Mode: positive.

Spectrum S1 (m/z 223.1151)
[151.0577, 61] "C9H11S+ loss of C4H8O"
[163.0576, 1000] "C10H11S+ loss of C3H8O"
[171.1169, 16]
[172.1247, 120] "C13H16+•"
[177.0733, 297] "C11H13S+ loss of C2H6O"
[205.1046, 646] "C13H17S+ loss of H2O"
[207.0324, 10]
Call: C13H19OS+; most likely C13H18OS as [M+H]+. No structure assigned. Likely class: Thiophenols. (p = 0.90). tR 58.1 min.

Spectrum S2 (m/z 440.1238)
[202.0499, 34] "C11H8NO3+"
[265.0608, 11] "C15H9N2O3+ loss of C10H9NO2"
[331.0716, 7]
[366.0875, 14] "C22H12N3O3+ loss of C3H6O2"
[377.1996, 5]
[394.0824, 22] "C23H12N3O4+ loss of C2H6O"
[395.0663, 16]
[412.0932, 195] "C23H14N3O5+ loss of C2H4"
[422.1137, 164] "C25H16N3O4+ loss of H2O"
[440.1239, 1000] "C25H18N3O5+ (precursor)"
Call: C25H18N3O5+; most likely C25H17N3O5 as [M+H]+. No structure assigned. (p = 0.92). tR 60.8 min.

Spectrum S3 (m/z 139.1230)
[62.0088, 79]
[71.0215, 83]
[95.1058, 67]
[97.0759, 135] "C5H9N2+ loss of C3H6"
[98.0965, 760] "C6H12N+ loss of C2H3N"
[99.0324, 71]
[111.0241, 77]
[111.0917, 1000] "C6H11N2+ loss of C2H4"
[121.1008, 90]
[122.0963, 172] "C8H12N+ loss of NH3"
[124.0994, 270]
[124.8417, 72]
[136.1616, 65]
[139.1232, 705] "C8H15N2+ (precursor)"
Call: The ion is C8H15N2+. (p = 1.00). tR 61.0 min.

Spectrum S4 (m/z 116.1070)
[53.9551, 41]
[57.8950, 37]
[60.0155, 36]
[72.0808, 137] "C4H10N+ loss of C2H4O"
[85.8732, 38]
[98.0964, 1000] "C6H12N+ loss of H2O"
[100.0210, 41]
Call: The ion is C6H14NO+. (p = 1.00). tR 66.3 min.

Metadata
Source given for the study: environmental samples
MS platform: LTQ Orbitrap Velos Pro
This injection: treatment: DBNPA biocide; setting: West Elk stream; time: day 21; material: stream water; health: hydraulic fracturing unimpacted; microcosm type: biotic
Project: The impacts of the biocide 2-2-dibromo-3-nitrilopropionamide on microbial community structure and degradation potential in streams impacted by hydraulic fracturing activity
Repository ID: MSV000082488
